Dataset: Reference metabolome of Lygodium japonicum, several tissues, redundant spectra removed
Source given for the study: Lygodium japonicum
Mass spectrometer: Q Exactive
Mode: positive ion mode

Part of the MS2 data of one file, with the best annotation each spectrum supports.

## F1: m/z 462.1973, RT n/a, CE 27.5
> 70 % at m/z 147.0441 [C9H7O2+].
30–70 % at m/z 83.0498 [C5H7O+].
10–30 % at m/z 69.0344 [C4H5O+]	73.0475	85.0291 [C4H5O2+]	85.0653 [C5H9O+]	91.0587	119.0497 [C8H7O+]	123.0445 [C7H7O2+]	148.0476	163.0391 [C9H7O3+]	219.0658 [C12H11O4+]	237.0761 [C12H13O5+]	301.1260	325.0922	359.0283	429.0897.
≤ 10 % at m/z 55.0551 [C4H7+]	97.0290 [C5H5O2+]	133.0647 [C9H9O+]	135.0444 [C8H7O2+]	165.0555 [C9H9O3+]	167.0560 [C5H11O6+]	193.0502 [C10H9O4+]	201.0551 [C12H9O3+]	225.0427	283.0819 [C13H15O7+]	283.1131.
Annotation: C20H32NO11+; most likely C20H28O11 as [M+NH4]+. No structure assigned. Estimated probability 0.94.

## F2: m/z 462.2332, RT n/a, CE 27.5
> 70 % at m/z 147.0441 [C9H7O2+]	265.1433 [C15H21O4+].
10–30 % at m/z 69.0342 [C4H5O+]	73.0476	89.0603 [C4H9O2+]	91.0586	95.0498 [C6H7O+]	95.0855 [C7H11+]	105.0703 [C8H9+]	119.0494 [C8H7O+]	119.0858 [C9H11+]	135.0804 [C9H11O+]	159.1172 [C12H15+]	175.0754 [C11H11O2+]	247.1336 [C15H19O3+]	283.1156	283.1750 [C12H27O7+]	301.1259	359.0278.
≤ 10 % at m/z 83.0499 [C5H7O+]	93.0705 [C7H9+]	111.0443 [C6H7O2+]	121.0651 [C8H9O+]	123.0808 [C8H11O+]	133.0863 [C6H13O3+]	143.0858 [C11H11+]	147.0800 [C10H11O+]	161.0961 [C11H13O+].
Annotation: C21H36NO10+; most likely C21H32O10 as [M+NH4]+. No structure assigned. Estimated probability 0.95.
Possible structures for C21H32O10 [M+NH4]+ (probability): dihydrophaseic acid 4-O-glucoside, CC(C=CC1(O)C2(C)COC1(C)CC(OC1OC(CO)C(O)C(O)C1O)C2)=CC(=O)O 0.10; CC1C2(OC3OC(CO)C(O)C(O)C3O)CC34CC(=O)OC3(CC(O)C4C)C1(C)CO2 0.04; other 0.86

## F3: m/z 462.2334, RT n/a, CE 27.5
> 70 % at m/z 89.0604 [C4H9O2+]	265.1440 [C15H21O4+].
30–70 % at m/z 73.0475	85.0292 [C4H5O2+]	91.0585	133.0858 [C6H13O3+]	147.0443 [C9H7O2+]	167.0555 [C5H11O6+]	283.1744	301.1244	359.0288	462.2324 [C21H36NO10+ precursor].
10–30 % at m/z 69.0342 [C4H5O+]	83.0495 [C5H7O+]	93.0702 [C7H9+]	95.0498 [C6H7O+]	97.0289 [C5H5O2+]	105.0701 [C8H9+]	131.0854 [C10H11+]	135.0803 [C9H11O+]	145.1013 [C11H13+]	175.0756 [C11H11O2+]	177.1124 [C8H17O4+]	225.0423 [C13H7NO3+•]	247.1328 [C15H19O3+]	283.1146	300.1803 [C15H26NO5+]	429.0888.
Annotation: Ion formula C21H36NO10+; adduct and structure open. Estimated probability 0.96.

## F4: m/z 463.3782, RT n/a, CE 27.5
> 70 % at m/z 139.0753 [C8H11O2+]	445.3663.
30–70 % at m/z 57.0708 [C4H9+]	69.0707 [C5H9+]	71.0864 [C5H11+]	81.0705 [C6H9+]	127.0757 [C7H11O2+]	463.3779 [C29H51O4+ precursor].
10–30 % at m/z 55.0551 [C4H7+]	83.0861 [C6H11+]	85.1019 [C6H13+]	93.0706 [C7H9+]	95.0861 [C7H11+]	97.1018 [C7H13+]	105.0704 [C8H9+]	109.0651 [C7H9O+]	109.1016 [C8H13+]	111.1172 [C8H15+]	119.0864 [C9H11+]	123.1171 [C9H15+]	125.0599 [C7H9O2+]	151.0755 [C9H11O2+]	177.0912 [C11H13O2+]	319.2997 [C22H39O+]	347.3305	417.3722.
≤ 10 % at m/z 123.0801 [C8H11O+]	167.0699 [C9H11O3+].
Annotation: Ion formula C29H51O4+; adduct and structure open. Estimated probability 0.98.
Possible structures for C29H50O4 [M+H]+ (probability): CC1=C(C)C(=O)C2(CCC(C)(O)CCCC(C)CCCC(C)CCCC(C)C)OC2(C)C1=O 0.13; Alpha-Tocospiro A, CC(=O)C1(O)C(C)=C(C)C(=O)C12CCC(C)(CCCC(C)CCCC(C)CCCC(C)C)O2 0.13; CC1=C(CCC(C)(O)CCCC(C)CCCC(C)CCCC(C)C)C(=O)C2(C)OC2(C)C1=O 0.10; CC1=C2CCC(C)(CCCC(C)CCCC(C)CCCC(C)C)OC23OC3(C)C(C)(O)C1=O 0.08; CC1=C(C)C(=O)C2(C)OC(C)(CCCC(C)CCCC(C)CCCC(C)C)CCC2(O)C1=O 0.07; other 0.49

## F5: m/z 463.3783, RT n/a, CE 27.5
> 70 % at m/z 177.0912 [C11H13O2+].
30–70 % at m/z 69.0707 [C5H9+]	139.0755 [C8H11O2+]	445.3680 [C29H49O3+ loss of H2O].
10–30 % at m/z 55.0552 [C4H7+]	57.0708 [C4H9+]	71.0864 [C5H11+]	81.0706 [C6H9+]	83.0863 [C6H11+]	93.0705 [C7H9+]	95.0861 [C7H11+]	97.1018 [C7H13+]	107.0860 [C8H11+]	137.0599 [C8H9O2+]	149.0964 [C10H13O+]	151.0756 [C9H11O2+]	165.0550 [C9H9O3+]	167.0708 [C9H11O3+]	179.0707 [C10H11O3+]	399.3635 [C28H47O+ loss of CH2O2 + H2O]	403.3579 [C27H47O2+ loss of C2H4O2]	417.3732 [C28H49O2+ loss of CH2O2]	427.3584 [C29H47O2+ loss of 2 H2O].
≤ 10 % at m/z 67.0551 [C5H7+]	109.1017 [C8H13+]	111.1174 [C8H15+]	125.0602 [C7H9O2+]	193.0862 [C11H13O3+].
Annotation: Ion formula C29H51O4+; adduct and structure open. Estimated probability 0.99.

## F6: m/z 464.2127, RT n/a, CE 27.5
> 70 % at m/z 181.1223 [C11H17O2+].
10–30 % at m/z 81.0707 [C6H9+]	91.0547 [C7H7+]	93.0705 [C7H9+]	111.0444 [C6H7O2+]	125.0601 [C7H9O2+]	163.1118 [C11H15O+].
≤ 10 % at m/z 55.0550 [C4H7+]	67.0550 [C5H7+]	69.0706 [C5H9+]	79.0549 [C6H7+]	81.0341 [C5H5O+]	83.0497 [C5H7O+]	85.0292 [C4H5O2+]	95.0496	95.0862 [C7H11+]	97.0289 [C5H5O2+]	97.0651 [C6H9O+]	105.0702	107.0859 [C8H11+]	109.1016	119.0856 [C9H11+]	121.1013	127.0390 [C6H7O3+]	135.0807 [C9H11O+]	135.1169 [C10H15+]	145.1012 [C11H13+]	199.1327 [C11H19O3+].
Annotation: C20H34NO11+; most likely C20H30O11 as [M+NH4]+. No structure assigned. Estimated probability 0.94.

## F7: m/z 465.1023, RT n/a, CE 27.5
> 70 % at m/z 303.0497 [C15H11O7+].
≤ 10 % at m/z 69.0344	81.0340 [C5H5O+]	85.0290 [C4H5O2+]	97.0288 [C5H5O2+]	137.0235	153.0182 [C7H5O4+]	165.0183 [C8H5O4+]	229.0496 [C13H9O4+]	257.0442 [C14H9O5+]	304.0531.
Annotation: Level 2: Hyperoside | C21H20O12 | [M+H]+ | O=c1c(OC2OC(CO)C(O)C(O)C2O)c(-c2ccc(O)c(O)c2)oc2cc(O)cc(O)c12 The spectrum does not separate it from Isoquercitroside (O=c1c(OC2OC(C(O)CO)C(O)C2O)c(-c2ccc(O)c(O)c2)oc2cc(O)cc(O)c12).

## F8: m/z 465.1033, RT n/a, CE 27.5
> 70 % at m/z 303.0500 [C15H11O7+].
≤ 10 % at m/z 69.0343 [C4H5O+]	81.0343 [C5H5O+]	85.0291 [C4H5O2+]	97.0290 [C5H5O2+]	137.0235 [C7H5O3+]	153.0184 [C7H5O4+]	165.0185 [C8H5O4+]	201.0547 [C12H9O3+]	229.0497 [C13H9O4+]	257.0444 [C14H9O5+]	304.0534.
Annotation: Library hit: Hyperoside; C21H20O12; [M+H]+; O=c1c(OC2OC(CO)C(O)C(O)C2O)c(-c2ccc(O)c(O)c2)oc2cc(O)cc(O)c12. The isomer Isoquercitroside (O=c1c(OC2OC(C(O)CO)C(O)C2O)c(-c2ccc(O)c(O)c2)oc2cc(O)cc(O)c12) fits about as well. (Phenylpropanoids and polyketides / Flavonoids)

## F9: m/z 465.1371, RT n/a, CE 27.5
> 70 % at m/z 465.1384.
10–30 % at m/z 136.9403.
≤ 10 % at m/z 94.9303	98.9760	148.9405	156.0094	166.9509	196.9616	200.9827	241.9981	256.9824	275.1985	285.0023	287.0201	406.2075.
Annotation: Not annotated.

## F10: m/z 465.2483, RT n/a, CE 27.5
> 70 % at m/z 91.0548 [C7H7+].
30–70 % at m/z 67.0551 [C5H7+]	79.0549 [C6H7+]	81.0342 [C5H5O+]	81.0705 [C6H9+]	93.0704 [C7H9+]	105.0703 [C8H9+]	119.0858 [C9H11+]	147.0804 [C10H11O+]	239.1278 [C13H19O4+]	283.1538 [C15H23O5+].
10–30 % at m/z 55.0187 [C3H3O+]	55.0551 [C4H7+]	57.0344 [C3H5O+]	83.0497 [C5H7O+]	95.0497 [C6H7O+]	95.0860 [C7H11+]	97.0654 [C6H9O+]	107.0495 [C7H7O+]	107.0860 [C8H11+]	117.0702 [C9H9+]	135.0805 [C9H11O+]	135.1169 [C10H15+]	137.0961 [C9H13O+]	145.1013 [C11H13+]	163.1120 [C11H15O+]	165.0912 [C10H13O2+]	447.2376 [C25H35O7+ loss of H2O].
Annotation: Ion formula C25H37O8+; adduct and structure open. Estimated probability 1.00.

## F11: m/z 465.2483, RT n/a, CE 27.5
> 70 % at m/z 91.0548 [C7H7+].
30–70 % at m/z 79.0549 [C6H7+]	81.0342 [C5H5O+]	93.0704 [C7H9+]	107.0859 [C8H11+]	117.0701 [C9H9+]	135.0805 [C9H11O+]	193.1223 [C12H17O2+]	211.1328 [C12H19O3+]	465.2483 [C25H37O8+ precursor].
10–30 % at m/z 55.0187 [C3H3O+]	55.0551 [C4H7+]	57.0344 [C3H5O+]	67.0550 [C5H7+]	81.0705 [C6H9+]	83.0498 [C5H7O+]	83.0862 [C6H11+]	85.0290 [C4H5O2+]	95.0496 [C6H7O+]	95.0860 [C7H11+]	105.0703 [C8H9+]	107.0496 [C7H7O+]	115.0545 [C9H7+]	119.0858 [C9H11+]	121.1014 [C9H13+]	147.1168 [C11H15+]	157.1013 [C12H13+]	175.1117 [C12H15O+].
Annotation: Ion formula C25H37O8+; adduct and structure open. Estimated probability 1.00.

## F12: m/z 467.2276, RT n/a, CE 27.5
> 70 % at m/z 159.1169 [C12H15+]	201.1638 [C15H21+].
30–70 % at m/z 69.0343 [C4H5O+]	81.0342 [C5H5O+]	85.0291 [C4H5O2+]	109.0288 [C6H5O2+]	127.0391 [C6H7O3+]	161.1325 [C12H17+].
10–30 % at m/z 81.0706 [C6H9+]	87.0083 [C3H3O3+]	93.0705 [C7H9+]	97.0290 [C5H5O2+]	99.0445 [C5H7O2+]	105.0186 [C3H5O4+]	105.0702 [C8H9+]	119.0859 [C9H11+]	131.0857 [C10H11+]	145.0495 [C6H9O4+]	145.1012 [C11H13+]	157.1013 [C12H13+]	159.0288 [C6H7O5+]	173.1325 [C13H17+]	203.1795 [C15H23+]	219.1743 [C15H23O+]	257.0920	285.0870	313.0809	331.0925.
Annotation: Ion formula C24H35O9+; adduct and structure open. Likely class: Prenol lipids. Estimated probability 0.99.

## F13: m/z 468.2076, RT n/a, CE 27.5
> 70 % at m/z 271.1177 [C13H19O6+].
30–70 % at m/z 79.0549 [C6H7+]	105.0703 [C8H9+]	151.0755 [C9H11O2+]	306.2063.
10–30 % at m/z 133.0648 [C9H9O+].
≤ 10 % at m/z 55.0187	57.0345 [C3H5O+]	67.0552 [C5H7+]	69.0343 [C4H5O+]	70.0660	81.0342	85.0288 [C4H5O2+]	91.0549 [C7H7+]	93.0708 [C7H9+]	95.0500	95.0861	97.0290 [C5H5O2+]	99.0080 [C4H3O3+]	107.0860 [C8H11+]	123.0810	147.0443	162.1278	179.0707 [C10H11O3+]	215.0916 [C10H15O5+]	272.1208	279.0655	288.1960 [C18H26NO2+].
Annotation: Ion formula probably C19H34NO12+. Estimated probability 0.84.

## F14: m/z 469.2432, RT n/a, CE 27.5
> 70 % at m/z 203.1796 [C15H23+].
30–70 % at m/z 85.0291 [C4H5O2+]	105.0703 [C8H9+]	119.0858 [C9H11+]	147.1168 [C11H15+].
10–30 % at m/z 55.0551 [C4H7+]	67.0551 [C5H7+]	69.0343 [C4H5O+]	79.0549 [C6H7+]	81.0343 [C5H5O+]	81.0707 [C6H9+]	87.0082 [C3H3O3+]	91.0547 [C7H7+]	93.0704 [C7H9+]	95.0860 [C7H11+]	99.0809 [C6H11O+]	107.0860 [C8H11+]	109.1016 [C8H13+]	121.1012 [C9H13+]	127.0390 [C6H7O3+]	131.0855 [C10H11+]	133.1015 [C10H13+]	145.1015 [C11H13+]	159.1167 [C12H15+]	201.1642 [C15H21+]	221.1897 [C15H25O+]	231.1738	289.1802 [C18H25O3+].
Annotation: Ion formula C24H37O9+; adduct and structure open. Estimated probability 0.98.

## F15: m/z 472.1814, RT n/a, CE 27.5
> 70 % at m/z 147.0441 [C9H7O2+].
30–70 % at m/z 437.1443 [C21H25O10+ loss of H2O + NH3].
10–30 % at m/z 81.0342 [C5H5O+]	91.0548 [C7H7+]	113.0601 [C6H9O2+]	119.0495 [C8H7O+].
≤ 10 % at m/z 69.0343 [C4H5O+]	85.0291	97.0290 [C5H5O2+]	111.0444	148.0472	309.0342	310.0405	325.0917	438.1457.
Annotation: C21H30NO11+; most likely C21H26O11 as [M+NH4]+. No structure assigned. Estimated probability 0.97.

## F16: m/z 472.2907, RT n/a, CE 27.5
> 70 % at m/z 67.0551 [C5H7+]	229.1434 [C12H21O4+]	283.1538 [C15H23O5+].
30–70 % at m/z 81.0706 [C6H9+]	109.1015 [C8H13+]	437.2538 [C24H37O7+ loss of H2O + NH3].
10–30 % at m/z 55.0551 [C4H7+]	57.0344 [C3H5O+]	79.0550 [C6H7+]	81.0341 [C5H5O+]	83.0499 [C5H7O+]	83.0862 [C6H11+]	91.0549 [C7H7+]	93.0705 [C7H9+]	95.0498 [C6H7O+]	95.0864 [C7H11+]	107.0861 [C8H11+]	119.0859 [C9H11+]	145.1015 [C11H13+]	163.1121 [C11H15O+]	173.1174 [C9H17O3+]	209.1180 [C12H17O3+].
≤ 10 % at m/z 83.0138 [C4H3O2+]	105.0704 [C8H9+]	107.0496 [C7H7O+]	117.0704 [C9H9+]	121.1017 [C9H13+]	135.1170 [C10H15+].
Annotation: C24H42NO8+; most likely C24H38O8 as [M+NH4]+. No structure assigned. Estimated probability 0.91.

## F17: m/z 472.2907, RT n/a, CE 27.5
> 70 % at m/z 67.0551 [C5H7+]	109.1016 [C8H13+]	229.1436 [C12H21O4+]	283.1541 [C15H23O5+].
30–70 % at m/z 437.2535 [C24H37O7+ loss of H2O + NH3].
10–30 % at m/z 55.0551 [C4H7+]	57.0345 [C3H5O+]	79.0548 [C6H7+]	81.0706 [C6H9+]	83.0862 [C6H11+]	91.0548 [C7H7+]	93.0704 [C7H9+]	95.0861 [C7H11+]	107.0858 [C8H11+]	119.0858 [C9H11+]	145.1015 [C11H13+]	163.1119 [C11H15O+]	173.1174 [C9H17O3+].
≤ 10 % at m/z 55.0188 [C3H3O+]	59.0500 [C3H7O+]	81.0341 [C5H5O+]	83.0135 [C4H3O2+]	83.0499 [C5H7O+]	105.0704 [C8H9+]	107.0496 [C7H7O+]	123.0808 [C8H11O+]	135.1170 [C10H15+]	209.1171 [C12H17O3+].
Annotation: C24H42NO8+; most likely C24H38O8 as [M+NH4]+. No structure assigned. Estimated probability 0.91.

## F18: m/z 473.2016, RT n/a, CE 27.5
> 70 % at m/z 207.1379 [C13H19O2+].
30–70 % at m/z 119.0857 [C9H11+]	123.0806 [C8H11O+]	137.0961 [C9H13O+].
10–30 % at m/z 55.0551 [C4H7+]	69.0342 [C4H5O+]	83.0499 [C5H7O+]	85.0288 [C4H5O2+]	91.0549 [C7H7+]	95.0860 [C7H11+]	100.1125	101.1157	105.0702 [C8H9+]	107.0858 [C8H11+]	109.1016 [C8H13+]	133.1012 [C10H13+]	147.0443 [C9H7O2+]	147.1169 [C11H15+]	159.1165 [C12H15+]	161.1322 [C12H17+]	189.1271 [C13H17O+]	225.1490 [C13H21O3+].
≤ 10 % at m/z 81.0342 [C5H5O+]	93.0706 [C7H9+]	97.0289 [C5H5O2+]	127.0392 [C6H7O3+]	135.0806 [C9H11O+]	177.1274 [C12H17O+].
Annotation: Ion formula C22H33O11+; adduct and structure open. Estimated probability 1.00.

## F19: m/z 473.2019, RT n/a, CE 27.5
> 70 % at m/z 207.1382 [C13H19O2+].
30–70 % at m/z 119.0859 [C9H11+]	123.0808 [C8H11O+]	137.0961 [C9H13O+]	147.1169 [C11H15+].
10–30 % at m/z 69.0344 [C4H5O+]	81.0343 [C5H5O+]	85.0291 [C4H5O2+]	93.0705 [C7H9+]	105.0704 [C8H9+]	107.0860 [C8H11+]	109.1019 [C8H13+]	135.0809 [C9H11O+]	159.1174 [C12H15+]	161.1331 [C12H17+]	225.1488 [C13H21O3+].
≤ 10 % at m/z 55.0552 [C4H7+]	87.0084 [C3H3O3+]	91.0549 [C7H7+]	109.0658 [C7H9O+]	127.0394 [C6H7O3+]	133.1016 [C10H13+]	147.0803 [C10H11O+]	156.0943	177.1272 [C12H17O+]	189.1281 [C13H17O+]	236.1110	455.2021.
Annotation: C22H33O11+; most likely C22H32O11 as [M+H]+. No structure assigned. Estimated probability 0.95.

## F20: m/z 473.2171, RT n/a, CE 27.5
> 70 % at m/z 355.1540 [C21H23O5+].
30–70 % at m/z 67.0551 [C5H7+]	83.0498 [C5H7O+]	95.0496 [C6H7O+]	97.0653 [C6H9O+]	311.1276 [C19H19O4+].
10–30 % at m/z 55.0187 [C3H3O+]	55.0551 [C4H7+]	69.0708 [C5H9+]	79.0549 [C6H7+]	81.0342 [C5H5O+]	81.0705 [C6H9+]	91.0546 [C7H7+]	93.0704 [C7H9+]	95.0861 [C7H11+]	107.0499 [C7H7O+]	165.0913 [C10H13O2+]	187.0758 [C12H11O2+]	189.0906 [C12H13O2+]	201.0911 [C13H13O2+]	213.0904	215.0705 [C13H11O3+]	243.0651 [C14H11O4+]	259.0964 [C15H15O4+]	267.1378 [C18H19O2+]	269.1177 [C17H17O3+]	337.1434 [C21H21O4+]	381.2054.
Annotation: Ion formula C26H33O8+; adduct and structure open. Estimated probability 0.93.

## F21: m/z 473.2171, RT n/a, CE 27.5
> 70 % at m/z 83.0498 [C5H7O+]	355.1540 [C21H23O5+].
30–70 % at m/z 67.0550 [C5H7+]	95.0497 [C6H7O+]	97.0653 [C6H9O+]	215.0703 [C13H11O3+]	311.1276 [C19H19O4+].
10–30 % at m/z 55.0551 [C4H7+]	69.0707 [C5H9+]	79.0550 [C6H7+]	81.0706 [C6H9+]	159.0801 [C11H11O+]	165.0909 [C10H13O2+]	173.0603 [C11H9O2+]	201.0909 [C13H13O2+]	225.0902	229.0854	238.0988 [C16H14O2+•]	241.0857 [C15H13O3+]	243.0660 [C14H11O4+]	267.1375	337.1431.
≤ 10 % at m/z 91.0549 [C7H7+]	93.0703 [C7H9+]	131.0857 [C10H11+]	187.0754 [C12H11O2+]	188.0830	356.1579.
Annotation: Ion formula C26H33O8+; adduct and structure open. Estimated probability 0.93.

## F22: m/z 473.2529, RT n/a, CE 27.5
> 70 % at m/z 473.2522 [C27H37O7+ precursor].
30–70 % at m/z 67.0551 [C5H7+]	79.0550 [C6H7+]	81.0341 [C5H5O+]	81.0705 [C6H9+]	91.0548 [C7H7+]	93.0704 [C7H9+]	107.0495 [C7H7O+]	189.0912 [C12H13O2+]	381.2062 [C24H29O4+ loss of C3H8O3]	455.2422.
10–30 % at m/z 55.0187 [C3H3O+]	55.0551 [C4H7+]	95.0495 [C6H7O+]	95.0859 [C7H11+]	97.1017 [C7H13+]	105.0703 [C8H9+]	107.0860 [C8H11+]	117.0700 [C9H9+]	119.0857 [C9H11+]	129.0698 [C10H9+]	131.0856 [C10H11+]	145.0646 [C10H9O+]	145.1012 [C11H13+]	161.0596 [C10H9O2+]	163.1119 [C11H15O+]	191.1072 [C12H15O2+]	399.2165 [C24H31O5+ loss of C3H6O2].
Annotation: Ion formula C27H37O7+; adduct and structure open. Estimated probability 1.00.
